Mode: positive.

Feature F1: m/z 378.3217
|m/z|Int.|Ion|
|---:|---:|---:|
|85.1012|30|C6H13+|
|87.0443|22|C4H7O2+|
|89.0599|59||
|100.9859|3||
|113.1323|3||
|133.0861|15||
|147.1279|3||
|151.0967|100|C6H15O4+|
|161.0811|14|C7H13O4+|
|178.8370|3||
|179.0918|36|C7H15O5+|
|333.2973|6||
|360.6966|3||
Best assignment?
C20H44NO5+; most likely C20H40O5 as [M+NH4]+. No structure assigned. (p = 0.95). RT = 674 s.
Structure candidates for C20H40O5 [M+NH4]+, most likely first: CCCCCCCCCCCCCOCCOCCOCCOC=O (in silico) 0.18; not listed 0.82

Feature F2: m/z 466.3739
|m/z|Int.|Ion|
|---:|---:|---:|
|85.1014|16|C6H13+|
|89.0599|99||
|133.0861|79||
|151.0966|8|C6H15O4+|
|160.8650|2||
|167.9949|7||
|177.1115|15||
|188.2012|2||
|195.1224|4||
|208.2430|2||
|239.1491|100|C10H23O6+|
|267.1440|3||
|421.3540|20|C23H49O6+ (loss of CH3NO)|
|466.3741|7|C24H52NO7+ (precursor)|
What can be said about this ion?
C24H52NO7+; most likely C24H48O7 as [M+NH4]+. No structure assigned. (p = 0.96). RT = 676 s

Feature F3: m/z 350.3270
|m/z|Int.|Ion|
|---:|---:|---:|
|85.1019|17|C6H13+|
|89.0599|70||
|133.0869|19||
|151.0968|100|C6H15O4+|
|179.0922|8||
|195.2484|4||
|251.0819|72||
|251.1056|4||
|333.3029|7||
What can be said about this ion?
C19H44NO4+; most likely C19H40O4 as [M+NH4]+. No structure assigned. Likely class: Organooxygen compounds. (p = 0.96). RT = 671 s.
Structure candidates for C19H40O4 [M+NH4]+, most likely first: 2-[2-(2-tridecoxyethoxy)ethoxy]ethanol, CCCCCCCCCCCCCOCCOCCOCCO 0.44; 2-[2-[2-(11-methyldodecoxy)ethoxy]ethoxy]ethanol, CC(C)CCCCCCCCCCOCCOCCOCCO 0.05; CCC(C)CCCCCCCCCOCCOCCOCCO (in silico) 0.03; not listed 0.48

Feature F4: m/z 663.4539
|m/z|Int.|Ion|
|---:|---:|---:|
|289.0987|4||
|327.0781|4||
|345.1624|12||
|383.1418|11|C22H24O4P+|
|401.2260|2||
|439.2044|26|C26H32O4P+|
|495.2658|56|C30H40O4P+|
|551.3294|100|C34H48O4P+|
|607.2995|3||
|607.3932|64|C38H56O4P+ (loss of C4H8)|
|663.4549|62|C42H64O4P+ (precursor)|
What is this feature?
C42H63O4P, seen as [M+H]+. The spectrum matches Tris(2,4-di-tert-butylphenyl)phosphate, c1(C(C)(C)C)cc(C(C)(C)C)ccc1OP(=O)(Oc1ccc(C(C)(C)C)cc1C(C)(C)C)Oc1ccc(C(C)(C)C)cc1C(C)(C)C (MSI level 2). RT = 675 s

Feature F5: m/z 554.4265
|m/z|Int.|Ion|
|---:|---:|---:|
|83.0858|3||
|85.1016|18|C6H13+|
|87.0445|2||
|89.0599|100|C4H9O2+|
|97.1012|3||
|113.1327|2||
|117.0914|6|C6H13O2+|
|119.0584|2||
|133.0860|59|C6H13O3+|
|177.1126|19|C8H17O4+|
|196.9955|2||
|205.1080|4|C9H17O5+|
|271.2640|3||
|299.0625|3||
|305.6669|2||
|314.2109|2||
|315.2875|2||
|327.2007|25|C14H31O8+|
|328.8240|2||
|355.0696|10||
|371.1010|2||
|447.3480|2||
|505.4695|2||
|509.4046|12|C27H57O8+ (loss of CH3NO)|
|537.5557|2||
|554.4272|20|C28H60NO9+ (precursor)|
Which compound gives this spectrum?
C28H60NO9+; most likely C28H56O9 as [M+NH4]+. No structure assigned. (p = 0.94). RT = 675 s.
Structure candidates for C28H56O9 [M+NH4]+, most likely first: CCCCCCCCCCCCCOCCOCCOCCOCCOCCOCCOCCOC=O (in silico) 0.14; not listed 0.86

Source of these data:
Mass spectrometer: Q-Exactive
This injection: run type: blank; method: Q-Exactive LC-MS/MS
Title: DOM Scripps Pier - 02162016
Tags: dissolved organic matter, metabolomics, non-targted LC-MS/MS
